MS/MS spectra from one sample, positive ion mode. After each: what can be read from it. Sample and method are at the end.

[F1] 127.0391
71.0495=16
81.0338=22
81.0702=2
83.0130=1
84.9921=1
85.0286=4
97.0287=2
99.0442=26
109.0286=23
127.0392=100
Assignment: The ion is C6H7O3+. Eluted at 8.0 min.
Peak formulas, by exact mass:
71.0495 C4H7O+ loss of C2O2
81.0338 C5H5O+ loss of CH2O2
84.9921 C3HO3+ loss of C3H6
85.0286 C4H5O2+ loss of C2H2O
97.0287 C5H5O2+ loss of CH2O
99.0442 C5H7O2+ loss of CO
109.0286 C6H5O2+ loss of H2O
127.0392 C6H7O3+ precursor

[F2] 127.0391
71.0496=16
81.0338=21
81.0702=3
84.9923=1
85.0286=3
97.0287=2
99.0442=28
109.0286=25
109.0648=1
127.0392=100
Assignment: The ion is C6H7O3+. May be an in-source fragment. Eluted at 7.8 min.
Peak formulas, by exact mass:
71.0496 C4H7O+ loss of C2O2
81.0338 C5H5O+ loss of CH2O2
84.9923 C3HO3+ loss of C3H6
85.0286 C4H5O2+ loss of C2H2O
97.0287 C5H5O2+ loss of CH2O
99.0442 C5H7O2+ loss of CO
109.0286 C6H5O2+ loss of H2O
127.0392 C6H7O3+ precursor

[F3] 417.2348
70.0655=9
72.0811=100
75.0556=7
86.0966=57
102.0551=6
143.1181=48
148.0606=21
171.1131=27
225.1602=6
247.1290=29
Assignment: Ion C18H33N4O7+, likely [M+H]+ of C18H32N4O7; structure open. Likely class: Polypeptides. Eluted at 7.8 min.
Candidates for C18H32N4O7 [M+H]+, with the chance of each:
CC(C)CC(NC(=O)CN)C(=O)NC(C(=O)NC(CCC(=O)O)C(=O)O)C(C)C (in silico): 0.10
CCC(C)C(NC(=O)CN)C(=O)NC(C(=O)NC(CCC(=O)O)C(=O)O)C(C)C (in silico): 0.03
something else: 0.87
Peak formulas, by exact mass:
70.0655 C4H8N+
72.0811 C4H10N+
75.0556 C2H7N2O+
86.0966 C5H12N+
102.0551 C4H8NO2+
143.1181 C7H15N2O+
148.0606 C5H10NO4+
171.1131 C8H15N2O2+
225.1602 C12H21N2O2+
247.1290 C10H19N2O5+

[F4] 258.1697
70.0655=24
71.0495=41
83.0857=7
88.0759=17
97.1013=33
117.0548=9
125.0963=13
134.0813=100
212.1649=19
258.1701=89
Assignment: The ion is C13H24NO4+. Eluted at 8.0 min.
Peak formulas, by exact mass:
70.0655 C4H8N+
71.0495 C4H7O+
83.0857 C6H11+
88.0759 C4H10NO+
97.1013 C7H13+
117.0548 C5H9O3+
125.0963 C8H13O+
134.0813 C5H12NO3+
212.1649 C12H22NO2+ loss of CH2O2
258.1701 C13H24NO4+ precursor

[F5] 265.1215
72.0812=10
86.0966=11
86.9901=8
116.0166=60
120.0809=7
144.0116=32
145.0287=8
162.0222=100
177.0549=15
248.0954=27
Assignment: Level 4: C10H21N2O4S+. Eluted at 7.9 min.
Peak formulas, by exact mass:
72.0812 C4H10N+
86.0966 C5H12N+
86.9901 C3H3OS+
116.0166 C4H6NOS+
120.0809 C8H10N+
144.0116 C5H6NO2S+
145.0287 C9H5O2+
162.0222 C5H8NO3S+
248.0954 C10H18NO4S+ loss of NH3

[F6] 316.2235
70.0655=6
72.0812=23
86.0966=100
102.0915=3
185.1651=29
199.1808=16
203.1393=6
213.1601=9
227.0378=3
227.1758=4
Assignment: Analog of H-Leu-Ile-OH (CCC(C)C(NC(=O)C(N)CC(C)C)C(=O)O); mass difference +71.0371, +C3H5NO. That gives C15H29N3O4 ([M+H]+). The scaffold is a hypothesis. Eluted at 7.8 min.
Peak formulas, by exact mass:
70.0655 C4H8N+
72.0812 C4H10N+
86.0966 C5H12N+
185.1651 C10H21N2O+
199.1808 C11H23N2O+
203.1393 C9H19N2O3+

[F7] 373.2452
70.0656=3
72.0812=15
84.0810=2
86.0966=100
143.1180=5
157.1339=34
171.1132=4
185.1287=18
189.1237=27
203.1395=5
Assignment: Ion C17H33N4O5+, likely [M+H]+ of C17H32N4O5; structure open. Likely class: Polypeptides. Eluted at 7.8 min.
Candidates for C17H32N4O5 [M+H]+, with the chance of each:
CCC(C)C(NC(=O)C(C)NC(=O)C(N)C(C)C)C(=O)NC(C)C(=O)O: 0.10
CCC(C)C(NC(=O)C(NC(=O)C(C)N)C(C)C)C(=O)NC(C)C(=O)O: 0.06
CCC(C)C(NC(=O)CN)C(=O)NC(CC(C)C)C(=O)NC(C)C(=O)O: 0.05
something else: 0.79
Peak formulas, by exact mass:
72.0812 C4H10N+
86.0966 C5H12N+
143.1180 C7H15N2O+
157.1339 C8H17N2O+
185.1287 C9H17N2O2+
189.1237 C8H17N2O3+
203.1395 C9H19N2O3+

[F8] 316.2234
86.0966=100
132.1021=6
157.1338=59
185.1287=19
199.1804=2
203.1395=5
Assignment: Ion C15H30N3O4+, likely [M+H]+ of C15H29N3O4; structure open. Eluted at 8.0 min.
Candidates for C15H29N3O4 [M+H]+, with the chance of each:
Ala-Ile-Ile, CCC(C)C(NC(=O)C(NC(=O)C(C)N)C(C)CC)C(=O)O: 0.08
Ala-Ile-Leu, CCC(C)C(NC(=O)C(C)N)C(=O)NC(CC(C)C)C(=O)O: 0.06
Ala-Leu-Ile, CCC(C)C(NC(=O)C(CC(C)C)NC(=O)C(C)N)C(=O)O: 0.05
Ala-Leu-Leu, CC(C)CC(NC(=O)C(CC(C)C)NC(=O)C(C)N)C(=O)O: 0.03
something else: 0.78
Peak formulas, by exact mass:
86.0966 C5H12N+
132.1021 C6H14NO2+
157.1338 C8H17N2O+
185.1287 C9H17N2O2+
203.1395 C9H19N2O3+

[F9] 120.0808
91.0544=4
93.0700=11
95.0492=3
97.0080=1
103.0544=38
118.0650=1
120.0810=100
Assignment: The ion is C8H10N+. May be an in-source fragment. Eluted at 8.0 min.
Peak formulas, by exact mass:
91.0544 C7H7+ loss of CH3N
93.0700 C7H9+ loss of HCN
103.0544 C8H7+ loss of NH3
120.0810 C8H10N+ precursor

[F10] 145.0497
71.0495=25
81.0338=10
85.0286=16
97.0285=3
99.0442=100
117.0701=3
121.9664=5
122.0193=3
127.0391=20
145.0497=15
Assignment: The ion is C6H9O4+. May be an in-source fragment. Eluted at 7.9 min.
Peak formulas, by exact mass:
71.0495 C4H7O+ loss of C2H2O3
81.0338 C5H5O+ loss of CH2O2 + H2O
85.0286 C4H5O2+ loss of C2H4O2
99.0442 C5H7O2+ loss of CH2O2
127.0391 C6H7O3+ loss of H2O
145.0497 C6H9O4+ precursor

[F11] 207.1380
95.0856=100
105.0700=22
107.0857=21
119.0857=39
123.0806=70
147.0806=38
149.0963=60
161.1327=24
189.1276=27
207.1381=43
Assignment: The ion is C13H19O2+. Eluted at 8.0 min.
Candidates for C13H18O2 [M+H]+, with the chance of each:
4-Oxo-b-ionone, CC(=O)C=CC1=C(C)C(=O)CCC1(C)C: 0.08
3,5,5-trimethyl-4-[(E)-3-oxobut-1-enyl]cyclohex-2-en-1-one, CC(=O)C=CC1C(C)=CC(=O)CC1(C)C: 0.05
something else: 0.87
Peak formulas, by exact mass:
95.0856 C7H11+
105.0700 C8H9+
107.0857 C8H11+
119.0857 C9H11+ loss of C4H8O2
123.0806 C8H11O+ loss of C5H8O
147.0806 C10H11O+ loss of C3H8O
149.0963 C10H13O+ loss of C3H6O
161.1327 C12H17+ loss of CH2O2
189.1276 C13H17O+ loss of H2O
207.1381 C13H19O2+ precursor

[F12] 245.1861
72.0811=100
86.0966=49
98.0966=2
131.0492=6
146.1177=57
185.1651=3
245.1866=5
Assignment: Ion C12H25N2O3+, likely [M+H]+ of C12H24N2O3; structure open. Likely class: Carboxylic acids and derivatives. Eluted at 8.0 min.
Peak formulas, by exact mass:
72.0811 C4H10N+
86.0966 C5H12N+
131.0492 C9H7O+
146.1177 C7H16NO2+ loss of C5H9NO
245.1866 C12H25N2O3+ precursor

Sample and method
Sample origin: Solanum lycopersicum
MS platform: Q Exactive
Material: Endocarp
Extract: methanol-water (1:1)
Method: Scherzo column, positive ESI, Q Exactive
Study: Tomato Endophyte Positive Mode
Repository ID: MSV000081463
